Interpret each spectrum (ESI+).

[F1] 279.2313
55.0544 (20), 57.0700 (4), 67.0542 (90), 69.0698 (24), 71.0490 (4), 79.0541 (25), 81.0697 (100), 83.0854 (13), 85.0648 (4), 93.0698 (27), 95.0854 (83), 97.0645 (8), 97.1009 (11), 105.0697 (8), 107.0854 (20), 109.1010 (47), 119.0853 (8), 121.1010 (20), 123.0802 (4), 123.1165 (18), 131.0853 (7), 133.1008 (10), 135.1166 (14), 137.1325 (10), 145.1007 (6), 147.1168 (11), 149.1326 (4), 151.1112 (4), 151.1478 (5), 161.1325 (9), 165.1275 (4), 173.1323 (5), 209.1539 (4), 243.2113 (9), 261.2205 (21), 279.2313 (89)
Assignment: Composition C18H31O2+; not identified further. Likely class: Fatty Acyls. Confidence 1.00. tR 6.1 min.
Peak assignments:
  279.2313 precursor
  261.2205 C18H29O+ loss of H2O
  243.2113 C18H27+ loss of 2 H2O
  209.1539 C13H21O2+ loss of C5H10
  161.1325 C12H17+
  151.1478 C11H19+
  149.1326 C11H17+
  147.1168 C11H15+
  145.1007 C11H13+
  137.1325 C10H17+
  135.1166 C10H15+
  133.1008 C10H13+
  131.0853 C10H11+
  123.1165 C9H15+
  123.0802 C8H11O+
  121.1010 C9H13+
  119.0853 C9H11+
  109.1010 C8H13+
  107.0854 C8H11+
  105.0697 C8H9+
  97.1009 C7H13+
  97.0645 C6H9O+
  95.0854 C7H11+
  93.0698 C7H9+
  83.0854 C6H11+
  81.0697 C6H9+
  79.0541 C6H7+
  71.0490 C4H7O+
  69.0698 C5H9+
  67.0542 C5H7+
  55.0544 C4H7+

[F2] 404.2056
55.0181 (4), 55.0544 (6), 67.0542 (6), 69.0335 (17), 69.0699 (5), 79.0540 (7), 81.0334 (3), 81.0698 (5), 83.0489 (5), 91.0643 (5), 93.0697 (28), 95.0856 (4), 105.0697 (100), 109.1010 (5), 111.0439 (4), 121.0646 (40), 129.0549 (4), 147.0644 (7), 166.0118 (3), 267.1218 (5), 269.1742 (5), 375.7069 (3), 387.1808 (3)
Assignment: Likely formula C22H26O6 ([M+NH4]+, ion C22H30NO6+). Confidence 0.94. tR 6.2 min.
Candidates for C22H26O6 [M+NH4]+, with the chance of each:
  Cc1ccc(C2OC3COC(c4ccc(C)cc4)OC3C(C(O)CO)O2)cc1: 47%
  Cc1ccc(C2OCC(C(O)C(O)C3COC(c4ccc(C)cc4)O3)O2)cc1: 9%
  Cc1ccccc1C1OC2COC(c3ccccc3C)OC2C(C(O)CO)O1: 4%
  Cc1ccc(C2OCC(C3OC(c4ccc(C)cc4)OC3C(O)CO)O2)cc1: 3%
  not listed: 37%
Peak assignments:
  269.1742 C15H25O4+
  267.1218 C14H19O5+
  147.0644 C6H11O4+
  121.0646 C8H9O+
  111.0439 C6H7O2+
  109.1010 C8H13+
  105.0697 C8H9+
  95.0856 C7H11+
  93.0697 C7H9+
  83.0489 C5H7O+
  81.0698 C6H9+
  79.0540 C6H7+
  69.0699 C5H9+
  69.0335 C4H5O+
  67.0542 C5H7+
  55.0544 C4H7+

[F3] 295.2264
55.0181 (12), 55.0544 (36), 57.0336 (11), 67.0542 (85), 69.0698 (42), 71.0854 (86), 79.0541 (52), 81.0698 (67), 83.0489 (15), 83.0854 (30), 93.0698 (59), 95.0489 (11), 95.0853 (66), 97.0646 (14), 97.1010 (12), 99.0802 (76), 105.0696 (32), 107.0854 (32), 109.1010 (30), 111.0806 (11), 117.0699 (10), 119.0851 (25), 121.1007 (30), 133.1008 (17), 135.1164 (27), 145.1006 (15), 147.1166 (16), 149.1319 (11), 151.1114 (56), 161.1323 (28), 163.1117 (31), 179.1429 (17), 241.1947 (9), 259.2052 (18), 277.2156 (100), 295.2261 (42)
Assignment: Composition C18H31O3+; not identified further. Confidence 1.00. tR 6.1 min.
Peak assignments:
  295.2261 precursor
  277.2156 C18H29O2+ loss of H2O
  259.2052 C18H27O+ loss of 2 H2O
  241.1947 C18H25+ loss of 3 H2O
  179.1429 C12H19O+
  163.1117 C11H15O+
  161.1323 C12H17+
  151.1114 C10H15O+
  149.1319 C11H17+
  147.1166 C11H15+
  145.1006 C11H13+
  135.1164 C10H15+
  133.1008 C10H13+
  121.1007 C9H13+
  119.0851 C9H11+
  117.0699 C9H9+
  111.0806 C7H11O+
  109.1010 C8H13+
  107.0854 C8H11+
  105.0696 C8H9+
  99.0802 C6H11O+
  97.1010 C7H13+
  97.0646 C6H9O+
  95.0853 C7H11+
  95.0489 C6H7O+
  93.0698 C7H9+
  83.0854 C6H11+
  83.0489 C5H7O+
  81.0698 C6H9+
  79.0541 C6H7+
  71.0854 C5H11+
  69.0698 C5H9+
  67.0542 C5H7+
  57.0336 C3H5O+
  55.0544 C4H7+
  55.0181 C3H3O+

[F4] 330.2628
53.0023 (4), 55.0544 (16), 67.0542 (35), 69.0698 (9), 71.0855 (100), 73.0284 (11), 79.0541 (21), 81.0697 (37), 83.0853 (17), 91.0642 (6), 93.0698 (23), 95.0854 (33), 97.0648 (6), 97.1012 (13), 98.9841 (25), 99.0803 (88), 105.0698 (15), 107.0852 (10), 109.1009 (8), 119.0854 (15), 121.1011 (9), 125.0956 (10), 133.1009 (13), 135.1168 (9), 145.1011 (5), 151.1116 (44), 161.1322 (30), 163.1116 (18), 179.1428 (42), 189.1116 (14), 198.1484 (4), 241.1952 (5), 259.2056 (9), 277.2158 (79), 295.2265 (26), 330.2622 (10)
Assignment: Likely formula C18H32O4 ([M+NH4]+, ion C18H36NO4+). Confidence 0.98. tR 6.1 min.
Peak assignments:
  330.2622 precursor
  295.2265 C18H31O3+ loss of H2O + NH3
  277.2158 C18H29O2+ loss of 2 H2O + NH3
  259.2056 C18H27O+ loss of H9NO3
  241.1952 C18H25+ loss of H11NO4
  189.1116 C9H17O4+
  179.1428 C12H19O+
  163.1116 C11H15O+
  161.1322 C12H17+
  151.1116 C10H15O+
  145.1011 C11H13+
  135.1168 C10H15+
  133.1009 C10H13+
  125.0956 C8H13O+
  121.1011 C9H13+
  119.0854 C9H11+
  109.1009 C8H13+
  107.0852 C8H11+
  105.0698 C8H9+
  99.0803 C6H11O+
  97.1012 C7H13+
  97.0648 C6H9O+
  95.0854 C7H11+
  93.0698 C7H9+
  83.0853 C6H11+
  81.0697 C6H9+
  79.0541 C6H7+
  73.0284 C3H5O2+
  71.0855 C5H11+
  69.0698 C5H9+
  67.0542 C5H7+
  55.0544 C4H7+
  53.0023 C3HO+

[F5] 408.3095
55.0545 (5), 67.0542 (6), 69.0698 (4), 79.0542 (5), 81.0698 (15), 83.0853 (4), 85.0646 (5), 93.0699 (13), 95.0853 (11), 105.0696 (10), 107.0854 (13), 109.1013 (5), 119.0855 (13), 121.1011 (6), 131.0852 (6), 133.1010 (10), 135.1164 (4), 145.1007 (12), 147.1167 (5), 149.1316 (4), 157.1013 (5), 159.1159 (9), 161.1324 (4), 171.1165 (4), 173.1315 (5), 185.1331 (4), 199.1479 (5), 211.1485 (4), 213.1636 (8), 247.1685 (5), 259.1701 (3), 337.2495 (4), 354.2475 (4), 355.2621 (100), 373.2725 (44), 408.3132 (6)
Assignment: Composition C24H42NO4+; not identified further. Likely class: Steroids and steroid derivatives. Confidence 1.00. tR 6.0 min.
Candidates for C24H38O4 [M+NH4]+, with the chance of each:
  Apocholic acid, CC(CCC(=O)O)C1CCC2=C3CCC4CC(O)CCC4(C)C3CC(O)C21C: 37%
  7alpha-hydroxy-3-oxo-5beta-cholan-24-oate, CC(CCC(=O)O)C1CCC2C3C(O)CC4CC(=O)CCC4(C)C3CCC12C: 7%
  not listed: 56%
Peak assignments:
  408.3132 precursor
  373.2725 C24H37O3+ loss of H2O + NH3
  355.2621 C24H35O2+ loss of 2 H2O + NH3
  247.1685 C16H23O2+
  213.1636 C16H21+
  211.1485 C16H19+
  199.1479 C15H19+
  185.1331 C14H17+
  173.1315 C13H17+
  171.1165 C13H15+
  159.1159 C12H15+
  157.1013 C12H13+
  149.1316 C11H17+
  147.1167 C11H15+
  145.1007 C11H13+
  135.1164 C10H15+
  133.1010 C10H13+
  131.0852 C10H11+
  121.1011 C9H13+
  119.0855 C9H11+
  109.1013 C8H13+
  107.0854 C8H11+
  105.0696 C8H9+
  95.0853 C7H11+
  93.0699 C7H9+
  85.0646 C5H9O+
  81.0698 C6H9+
  79.0542 C6H7+
  69.0698 C5H9+
  67.0542 C5H7+
  55.0545 C4H7+

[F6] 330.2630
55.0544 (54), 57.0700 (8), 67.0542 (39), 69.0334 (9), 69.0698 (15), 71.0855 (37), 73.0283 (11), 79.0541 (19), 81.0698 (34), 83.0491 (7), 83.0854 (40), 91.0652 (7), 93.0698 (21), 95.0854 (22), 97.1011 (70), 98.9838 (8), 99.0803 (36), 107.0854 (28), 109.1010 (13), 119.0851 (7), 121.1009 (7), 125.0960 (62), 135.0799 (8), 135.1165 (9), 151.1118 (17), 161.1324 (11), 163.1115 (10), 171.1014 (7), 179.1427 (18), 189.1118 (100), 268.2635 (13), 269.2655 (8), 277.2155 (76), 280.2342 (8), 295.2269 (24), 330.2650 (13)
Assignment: Likely formula C18H32O4 ([M+NH4]+, ion C18H36NO4+). Likely class: Fatty Acyls. Confidence 0.97. tR 6.2 min.
Peak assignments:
  330.2650 precursor
  295.2269 C18H31O3+ loss of H2O + NH3
  277.2155 C18H29O2+ loss of 2 H2O + NH3
  268.2635 C17H34NO+ loss of CH2O3
  189.1118 C9H17O4+
  179.1427 C12H19O+
  171.1014 C9H15O3+
  163.1115 C11H15O+
  161.1324 C12H17+
  151.1118 C10H15O+
  135.1165 C10H15+
  135.0799 C9H11O+
  125.0960 C8H13O+
  121.1009 C9H13+
  119.0851 C9H11+
  109.1010 C8H13+
  107.0854 C8H11+
  99.0803 C6H11O+
  97.1011 C7H13+
  95.0854 C7H11+
  93.0698 C7H9+
  83.0854 C6H11+
  83.0491 C5H7O+
  81.0698 C6H9+
  79.0541 C6H7+
  73.0283 C3H5O2+
  71.0855 C5H11+
  69.0698 C5H9+
  69.0334 C4H5O+
  67.0542 C5H7+
  57.0700 C4H9+
  55.0544 C4H7+

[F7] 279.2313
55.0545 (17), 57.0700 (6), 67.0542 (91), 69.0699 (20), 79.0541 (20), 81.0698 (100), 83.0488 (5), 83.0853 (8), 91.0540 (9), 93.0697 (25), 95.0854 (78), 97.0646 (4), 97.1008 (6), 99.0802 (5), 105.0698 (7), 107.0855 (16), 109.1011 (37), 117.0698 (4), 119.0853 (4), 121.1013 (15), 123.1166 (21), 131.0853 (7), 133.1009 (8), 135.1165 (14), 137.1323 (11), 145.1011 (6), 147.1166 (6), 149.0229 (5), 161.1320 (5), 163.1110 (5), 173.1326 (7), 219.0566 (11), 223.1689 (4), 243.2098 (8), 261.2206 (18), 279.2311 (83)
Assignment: Composition C18H31O2+; not identified further. Likely class: Fatty Acyls. May be an in-source fragment. Confidence 1.00. tR 6.0 min.
Peak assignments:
  279.2311 precursor
  261.2206 C18H29O+ loss of H2O
  243.2098 C18H27+ loss of 2 H2O
  223.1689 C14H23O2+ loss of C4H8
  163.1110 C11H15O+
  161.1320 C12H17+
  147.1166 C11H15+
  145.1011 C11H13+
  137.1323 C10H17+
  135.1165 C10H15+
  133.1009 C10H13+
  131.0853 C10H11+
  123.1166 C9H15+
  121.1013 C9H13+
  119.0853 C9H11+
  117.0698 C9H9+
  109.1011 C8H13+
  107.0855 C8H11+
  105.0698 C8H9+
  99.0802 C6H11O+
  97.1008 C7H13+
  97.0646 C6H9O+
  95.0854 C7H11+
  93.0697 C7H9+
  91.0540 C7H7+
  83.0853 C6H11+
  83.0488 C5H7O+
  81.0698 C6H9+
  79.0541 C6H7+
  69.0699 C5H9+
  67.0542 C5H7+
  57.0700 C4H9+
  55.0545 C4H7+

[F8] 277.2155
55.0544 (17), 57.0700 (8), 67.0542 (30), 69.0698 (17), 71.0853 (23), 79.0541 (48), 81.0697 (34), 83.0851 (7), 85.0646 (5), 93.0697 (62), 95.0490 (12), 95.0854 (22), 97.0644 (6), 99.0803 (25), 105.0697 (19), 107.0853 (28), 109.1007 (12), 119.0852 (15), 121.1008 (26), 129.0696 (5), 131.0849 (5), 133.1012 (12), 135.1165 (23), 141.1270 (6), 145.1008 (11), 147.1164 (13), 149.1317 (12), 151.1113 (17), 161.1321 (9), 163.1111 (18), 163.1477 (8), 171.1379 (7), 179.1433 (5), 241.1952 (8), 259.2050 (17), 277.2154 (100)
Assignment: Composition C18H29O2+; not identified further. Confidence 1.00. tR 6.1 min.
Peak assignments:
  277.2154 precursor
  259.2050 C18H27O+ loss of H2O
  241.1952 C18H25+ loss of 2 H2O
  179.1433 C12H19O+ loss of C6H10O
  171.1379 C10H19O2+
  163.1477 C12H19+
  163.1111 C11H15O+
  161.1321 C12H17+
  151.1113 C10H15O+
  149.1317 C11H17+
  147.1164 C11H15+
  145.1008 C11H13+
  141.1270 C9H17O+
  135.1165 C10H15+
  133.1012 C10H13+
  131.0849 C10H11+
  129.0696 C10H9+
  121.1008 C9H13+
  119.0852 C9H11+
  109.1007 C8H13+
  107.0853 C8H11+
  105.0697 C8H9+
  99.0803 C6H11O+
  97.0644 C6H9O+
  95.0854 C7H11+
  95.0490 C6H7O+
  93.0697 C7H9+
  85.0646 C5H9O+
  83.0851 C6H11+
  81.0697 C6H9+
  79.0541 C6H7+
  71.0853 C5H11+
  69.0698 C5H9+
  67.0542 C5H7+
  57.0700 C4H9+
  55.0544 C4H7+

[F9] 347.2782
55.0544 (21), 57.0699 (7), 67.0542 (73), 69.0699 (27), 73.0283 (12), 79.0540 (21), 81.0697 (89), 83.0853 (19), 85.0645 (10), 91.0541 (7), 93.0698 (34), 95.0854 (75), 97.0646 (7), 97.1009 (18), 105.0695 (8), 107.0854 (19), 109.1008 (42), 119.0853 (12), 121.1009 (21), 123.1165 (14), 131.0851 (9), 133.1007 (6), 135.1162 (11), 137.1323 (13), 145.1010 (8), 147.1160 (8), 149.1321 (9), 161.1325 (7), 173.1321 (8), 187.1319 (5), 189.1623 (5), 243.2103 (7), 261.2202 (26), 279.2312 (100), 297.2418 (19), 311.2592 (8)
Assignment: Likely formula C19H38O5 ([M+H]+, ion C19H39O5+). Likely class: Fatty Acyls. Confidence 0.98. tR 6.1 min.
Candidates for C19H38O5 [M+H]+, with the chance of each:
  methyl (9S,12S,13S)-9,12,13-trihydroxyoctadecanoate, CCCCCC(O)C(O)CCC(O)CCCCCCCC(=O)OC: 30%
  methyl 9,10,13-trihydroxyoctadecanoate, CCCCCC(O)CCC(O)C(O)CCCCCCCC(=O)OC: 5%
  methyl 9,10,12-trihydroxyoctadecanoate, CCCCCCC(O)CC(O)C(O)CCCCCCCC(=O)OC: 3%
  CCCCCC(O)C(O)CC(O)CCCCCCCCC(=O)OC (in silico): 3%
  not listed: 59%
Peak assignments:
  297.2418 C18H33O3+ loss of CH6O2
  279.2312 C18H31O2+ loss of CH8O3
  261.2202 C18H29O+ loss of CH10O4
  243.2103 C18H27+
  187.1319 C10H19O3+
  173.1321 C13H17+
  161.1325 C12H17+
  149.1321 C11H17+
  147.1160 C11H15+
  145.1010 C11H13+
  137.1323 C10H17+
  135.1162 C10H15+
  133.1007 C10H13+
  131.0851 C10H11+
  123.1165 C9H15+
  121.1009 C9H13+
  119.0853 C9H11+
  109.1008 C8H13+
  107.0854 C8H11+
  105.0695 C8H9+
  97.1009 C7H13+
  97.0646 C6H9O+
  95.0854 C7H11+
  93.0698 C7H9+
  91.0541 C7H7+
  85.0645 C5H9O+
  83.0853 C6H11+
  81.0697 C6H9+
  79.0540 C6H7+
  73.0283 C3H5O2+
  69.0699 C5H9+
  67.0542 C5H7+
  57.0699 C4H9+
  55.0544 C4H7+

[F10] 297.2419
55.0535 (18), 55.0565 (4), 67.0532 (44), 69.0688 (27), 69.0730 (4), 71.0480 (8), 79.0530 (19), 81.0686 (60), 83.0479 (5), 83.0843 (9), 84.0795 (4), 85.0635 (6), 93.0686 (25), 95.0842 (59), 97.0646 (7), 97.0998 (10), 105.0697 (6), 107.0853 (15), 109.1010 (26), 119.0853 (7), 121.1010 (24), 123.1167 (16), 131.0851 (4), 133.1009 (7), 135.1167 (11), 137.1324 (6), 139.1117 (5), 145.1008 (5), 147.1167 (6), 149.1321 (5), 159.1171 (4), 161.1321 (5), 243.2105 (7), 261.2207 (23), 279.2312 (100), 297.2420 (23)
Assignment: Composition C18H33O3+; not identified further. Confidence 1.00. tR 6.0 min.
Peak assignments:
  297.2420 precursor
  279.2312 C18H31O2+ loss of H2O
  261.2207 C18H29O+ loss of 2 H2O
  243.2105 C18H27+ loss of 3 H2O
  161.1321 C12H17+
  149.1321 C11H17+
  147.1167 C11H15+
  145.1008 C11H13+
  139.1117 C9H15O+
  137.1324 C10H17+
  135.1167 C10H15+
  133.1009 C10H13+
  131.0851 C10H11+
  123.1167 C9H15+
  121.1010 C9H13+
  119.0853 C9H11+
  109.1010 C8H13+
  107.0853 C8H11+
  105.0697 C8H9+
  97.0646 C6H9O+
  69.0688 C5H9+
  67.0532 C5H7+
  55.0535 C4H7+

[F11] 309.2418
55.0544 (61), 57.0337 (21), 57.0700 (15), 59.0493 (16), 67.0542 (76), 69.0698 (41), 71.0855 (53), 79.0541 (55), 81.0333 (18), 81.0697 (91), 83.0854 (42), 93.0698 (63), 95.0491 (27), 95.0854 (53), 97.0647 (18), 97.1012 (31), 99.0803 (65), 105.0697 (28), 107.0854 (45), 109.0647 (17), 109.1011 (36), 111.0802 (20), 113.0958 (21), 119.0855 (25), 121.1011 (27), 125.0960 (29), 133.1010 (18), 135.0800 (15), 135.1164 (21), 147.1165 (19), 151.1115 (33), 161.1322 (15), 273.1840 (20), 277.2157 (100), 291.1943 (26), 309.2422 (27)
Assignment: Composition C19H33O3+; not identified further. Likely class: Fatty Acyls. Confidence 1.00. tR 6.0 min.
Peak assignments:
  309.2422 precursor
  277.2157 C18H29O2+ loss of CH4O
  161.1322 C12H17+
  151.1115 C10H15O+
  147.1165 C11H15+
  135.1164 C10H15+
  135.0800 C9H11O+
  133.1010 C10H13+
  125.0960 C8H13O+
  121.1011 C9H13+
  119.0855 C9H11+
  113.0958 C7H13O+
  111.0802 C7H11O+
  109.1011 C8H13+
  109.0647 C7H9O+
  107.0854 C8H11+
  105.0697 C8H9+
  99.0803 C6H11O+
  97.1012 C7H13+
  97.0647 C6H9O+
  95.0854 C7H11+
  95.0491 C6H7O+
  93.0698 C7H9+
  83.0854 C6H11+
  81.0697 C6H9+
  81.0333 C5H5O+
  79.0541 C6H7+
  71.0855 C5H11+
  69.0698 C5H9+
  67.0542 C5H7+
  59.0493 C3H7O+
  57.0700 C4H9+
  57.0337 C3H5O+
  55.0544 C4H7+

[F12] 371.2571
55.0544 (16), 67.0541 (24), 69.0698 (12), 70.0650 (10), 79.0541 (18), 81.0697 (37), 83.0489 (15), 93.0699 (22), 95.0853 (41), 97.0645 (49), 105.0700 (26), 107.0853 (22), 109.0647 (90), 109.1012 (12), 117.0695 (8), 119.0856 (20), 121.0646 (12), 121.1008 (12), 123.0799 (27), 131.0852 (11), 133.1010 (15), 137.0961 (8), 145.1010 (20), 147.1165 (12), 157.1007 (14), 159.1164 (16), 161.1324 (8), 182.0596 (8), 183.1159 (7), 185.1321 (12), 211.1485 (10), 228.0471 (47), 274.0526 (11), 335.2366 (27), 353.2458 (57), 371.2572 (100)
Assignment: Level 4: C24H35O3+. tR 6.0 min.
Peak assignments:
  371.2572 precursor
  353.2458 C24H33O2+ loss of H2O
  335.2366 C24H31O+ loss of 2 H2O
  211.1485 C16H19+
  185.1321 C14H17+
  183.1159 C14H15+
  161.1324 C12H17+
  159.1164 C12H15+
  157.1007 C12H13+
  147.1165 C11H15+
  145.1010 C11H13+
  137.0961 C9H13O+
  133.1010 C10H13+
  131.0852 C10H11+
  123.0799 C8H11O+
  121.1008 C9H13+
  121.0646 C8H9O+
  119.0856 C9H11+
  117.0695 C9H9+
  109.1012 C8H13+
  109.0647 C7H9O+
  107.0853 C8H11+
  105.0700 C8H9+
  97.0645 C6H9O+
  95.0853 C7H11+
  93.0699 C7H9+
  83.0489 C5H7O+
  81.0697 C6H9+
  79.0541 C6H7+
  69.0698 C5H9+
  67.0541 C5H7+
  55.0544 C4H7+

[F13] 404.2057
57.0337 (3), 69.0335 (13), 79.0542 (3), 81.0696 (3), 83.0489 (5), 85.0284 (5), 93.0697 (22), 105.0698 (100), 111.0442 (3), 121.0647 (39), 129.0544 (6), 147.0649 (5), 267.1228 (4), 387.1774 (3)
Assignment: Likely formula C22H26O6 ([M+NH4]+, ion C22H30NO6+). Confidence 0.96. tR 6.0 min.
Candidates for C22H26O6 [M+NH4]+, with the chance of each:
  Cc1ccc(C2OC3COC(c4ccc(C)cc4)OC3C(C(O)CO)O2)cc1: 47%
  Cc1ccc(C2OCC(C(O)C(O)C3COC(c4ccc(C)cc4)O3)O2)cc1: 9%
  Cc1ccccc1C1OC2COC(c3ccccc3C)OC2C(C(O)CO)O1: 4%
  Cc1ccc(C2OCC(C3OC(c4ccc(C)cc4)OC3C(O)CO)O2)cc1: 3%
  not listed: 37%
Peak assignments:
  147.0649 C6H11O4+
  129.0544 C6H9O3+
  121.0647 C8H9O+
  105.0698 C8H9+
  93.0697 C7H9+
  85.0284 C4H5O2+
  83.0489 C5H7O+
  69.0335 C4H5O+

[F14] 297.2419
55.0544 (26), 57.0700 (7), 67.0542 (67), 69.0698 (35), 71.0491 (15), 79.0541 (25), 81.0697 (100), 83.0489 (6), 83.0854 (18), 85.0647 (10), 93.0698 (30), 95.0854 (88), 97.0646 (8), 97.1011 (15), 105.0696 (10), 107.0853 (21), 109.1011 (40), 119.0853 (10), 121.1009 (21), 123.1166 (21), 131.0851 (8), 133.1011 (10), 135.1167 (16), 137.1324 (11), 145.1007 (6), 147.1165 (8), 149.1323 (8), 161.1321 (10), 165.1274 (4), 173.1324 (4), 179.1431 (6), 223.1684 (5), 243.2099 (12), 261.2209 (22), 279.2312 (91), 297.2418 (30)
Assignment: Composition C18H33O3+; not identified further. Confidence 1.00. tR 6.2 min.
Peak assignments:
  297.2418 precursor
  279.2312 C18H31O2+ loss of H2O
  261.2209 C18H29O+ loss of 2 H2O
  243.2099 C18H27+ loss of 3 H2O
  223.1684 C14H23O2+ loss of C4H10O
  179.1431 C12H19O+
  165.1274 C11H17O+
  161.1321 C12H17+
  149.1323 C11H17+
  147.1165 C11H15+
  145.1007 C11H13+
  137.1324 C10H17+
  135.1167 C10H15+
  133.1011 C10H13+
  131.0851 C10H11+
  123.1166 C9H15+
  121.1009 C9H13+
  119.0853 C9H11+
  109.1011 C8H13+
  107.0853 C8H11+
  105.0696 C8H9+
  97.1011 C7H13+
  97.0646 C6H9O+
  95.0854 C7H11+
  93.0698 C7H9+
  85.0647 C5H9O+
  83.0854 C6H11+
  83.0489 C5H7O+
  81.0697 C6H9+
  79.0541 C6H7+
  71.0491 C4H7O+
  69.0698 C5H9+
  67.0542 C5H7+
  57.0700 C4H9+
  55.0544 C4H7+

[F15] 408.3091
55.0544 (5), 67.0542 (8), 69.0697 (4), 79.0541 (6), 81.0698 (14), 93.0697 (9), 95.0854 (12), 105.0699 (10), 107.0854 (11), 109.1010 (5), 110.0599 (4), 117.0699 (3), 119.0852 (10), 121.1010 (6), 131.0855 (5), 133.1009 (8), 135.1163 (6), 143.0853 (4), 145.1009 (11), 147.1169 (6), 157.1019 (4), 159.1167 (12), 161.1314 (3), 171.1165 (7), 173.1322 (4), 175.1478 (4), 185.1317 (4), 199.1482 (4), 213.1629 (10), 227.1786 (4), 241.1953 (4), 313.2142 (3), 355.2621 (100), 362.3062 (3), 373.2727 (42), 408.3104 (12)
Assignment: Composition C24H42NO4+; not identified further. Likely class: Steroids and steroid derivatives. Confidence 1.00. tR 6.1 min.
Candidates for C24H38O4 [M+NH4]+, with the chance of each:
  Apocholic acid, CC(CCC(=O)O)C1CCC2=C3CCC4CC(O)CCC4(C)C3CC(O)C21C: 37%
  7alpha-hydroxy-3-oxo-5beta-cholan-24-oate, CC(CCC(=O)O)C1CCC2C3C(O)CC4CC(=O)CCC4(C)C3CCC12C: 7%
  not listed: 56%
Peak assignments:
  408.3104 precursor
  373.2727 C24H37O3+ loss of H2O + NH3
  355.2621 C24H35O2+ loss of 2 H2O + NH3
  213.1629 C16H21+
  185.1317 C14H17+
  175.1478 C13H19+
  173.1322 C13H17+
  171.1165 C13H15+
  159.1167 C12H15+
  157.1019 C12H13+
  147.1169 C11H15+
  145.1009 C11H13+
  143.0853 C11H11+
  135.1163 C10H15+
  133.1009 C10H13+
  131.0855 C10H11+
  121.1010 C9H13+
  119.0852 C9H11+
  109.1010 C8H13+
  107.0854 C8H11+
  105.0699 C8H9+
  95.0854 C7H11+
  93.0697 C7H9+
  81.0698 C6H9+
  79.0541 C6H7+
  69.0697 C5H9+
  67.0542 C5H7+
  55.0544 C4H7+

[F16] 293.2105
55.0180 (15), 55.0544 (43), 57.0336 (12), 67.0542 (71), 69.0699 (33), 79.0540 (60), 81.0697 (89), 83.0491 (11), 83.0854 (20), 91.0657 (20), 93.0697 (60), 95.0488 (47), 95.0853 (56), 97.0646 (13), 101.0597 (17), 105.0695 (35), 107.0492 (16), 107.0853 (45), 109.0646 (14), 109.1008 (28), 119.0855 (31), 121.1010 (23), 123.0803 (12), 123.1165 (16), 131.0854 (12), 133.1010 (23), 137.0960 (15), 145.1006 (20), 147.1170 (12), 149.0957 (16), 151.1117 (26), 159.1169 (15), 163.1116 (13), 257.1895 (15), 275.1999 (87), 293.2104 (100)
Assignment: Composition C18H29O3+; not identified further. Likely class: Fatty Acyls. Confidence 1.00. tR 6.0 min.
Peak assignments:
  293.2104 precursor
  275.1999 C18H27O2+ loss of H2O
  257.1895 C18H25O+ loss of 2 H2O
  163.1116 C11H15O+
  159.1169 C12H15+
  151.1117 C10H15O+
  149.0957 C10H13O+
  147.1170 C11H15+
  145.1006 C11H13+
  137.0960 C9H13O+
  133.1010 C10H13+
  131.0854 C10H11+
  123.1165 C9H15+
  123.0803 C8H11O+
  121.1010 C9H13+
  119.0855 C9H11+
  109.1008 C8H13+
  109.0646 C7H9O+
  107.0853 C8H11+
  107.0492 C7H7O+
  105.0695 C8H9+
  101.0597 C5H9O2+
  97.0646 C6H9O+
  95.0853 C7H11+
  95.0488 C6H7O+
  93.0697 C7H9+
  83.0854 C6H11+
  83.0491 C5H7O+
  81.0697 C6H9+
  79.0540 C6H7+
  69.0699 C5H9+
  67.0542 C5H7+
  57.0336 C3H5O+
  55.0544 C4H7+
  55.0180 C3H3O+

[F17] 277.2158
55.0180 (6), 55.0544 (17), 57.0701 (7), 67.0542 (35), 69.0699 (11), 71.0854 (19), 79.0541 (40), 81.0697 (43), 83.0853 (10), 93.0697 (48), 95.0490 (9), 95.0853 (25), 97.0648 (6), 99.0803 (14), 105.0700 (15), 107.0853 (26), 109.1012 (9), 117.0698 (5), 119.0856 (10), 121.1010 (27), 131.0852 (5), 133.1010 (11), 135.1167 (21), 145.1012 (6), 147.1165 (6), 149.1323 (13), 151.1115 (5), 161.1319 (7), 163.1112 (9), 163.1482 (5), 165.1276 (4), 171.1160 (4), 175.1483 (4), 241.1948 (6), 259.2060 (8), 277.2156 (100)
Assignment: Composition C18H29O2+; not identified further. Confidence 1.00. tR 6.0 min.
Peak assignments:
  277.2156 precursor
  259.2060 C18H27O+ loss of H2O
  241.1948 C18H25+ loss of 2 H2O
  175.1483 C13H19+
  165.1276 C11H17O+
  163.1482 C12H19+
  163.1112 C11H15O+
  161.1319 C12H17+
  151.1115 C10H15O+
  149.1323 C11H17+
  147.1165 C11H15+
  145.1012 C11H13+
  135.1167 C10H15+
  133.1010 C10H13+
  131.0852 C10H11+
  121.1010 C9H13+
  119.0856 C9H11+
  117.0698 C9H9+
  109.1012 C8H13+
  107.0853 C8H11+
  105.0700 C8H9+
  99.0803 C6H11O+
  97.0648 C6H9O+
  95.0853 C7H11+
  95.0490 C6H7O+
  93.0697 C7H9+
  83.0853 C6H11+
  81.0697 C6H9+
  79.0541 C6H7+
  71.0854 C5H11+
  69.0699 C5H9+
  67.0542 C5H7+
  57.0701 C4H9+
  55.0544 C4H7+
  55.0180 C3H3O+

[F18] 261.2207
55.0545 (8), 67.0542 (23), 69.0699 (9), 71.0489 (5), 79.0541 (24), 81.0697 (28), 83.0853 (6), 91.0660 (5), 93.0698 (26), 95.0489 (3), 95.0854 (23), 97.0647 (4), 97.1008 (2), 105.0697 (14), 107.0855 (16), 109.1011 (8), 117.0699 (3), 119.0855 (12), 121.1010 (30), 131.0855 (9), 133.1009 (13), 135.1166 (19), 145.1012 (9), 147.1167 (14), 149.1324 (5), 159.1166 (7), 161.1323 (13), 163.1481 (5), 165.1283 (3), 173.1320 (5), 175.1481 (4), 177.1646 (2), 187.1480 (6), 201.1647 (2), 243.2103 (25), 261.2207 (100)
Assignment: Composition C18H29O+; not identified further. Confidence 1.00. tR 6.1 min.
Peak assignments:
  261.2207 precursor
  243.2103 C18H27+ loss of H2O
  187.1480 C14H19+ loss of C4H10O
  175.1481 C13H19+ loss of C5H10O
  173.1320 C13H17+ loss of C5H12O
  163.1481 C12H19+ loss of C6H10O
  161.1323 C12H17+
  159.1166 C12H15+
  149.1324 C11H17+
  147.1167 C11H15+
  145.1012 C11H13+
  135.1166 C10H15+
  133.1009 C10H13+
  131.0855 C10H11+
  121.1010 C9H13+
  119.0855 C9H11+
  117.0699 C9H9+
  109.1011 C8H13+
  107.0855 C8H11+
  105.0697 C8H9+
  97.1008 C7H13+
  97.0647 C6H9O+
  95.0854 C7H11+
  95.0489 C6H7O+
  93.0698 C7H9+
  83.0853 C6H11+
  81.0697 C6H9+
  79.0541 C6H7+
  71.0489 C4H7O+
  69.0699 C5H9+
  67.0542 C5H7+
  55.0545 C4H7+

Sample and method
Organism or sample type: Mus musculus
Instrument: Q Exactive
Sample: material: feces; extract: 70% methanol
Title: BAAT knockout mouse metabolome
Repository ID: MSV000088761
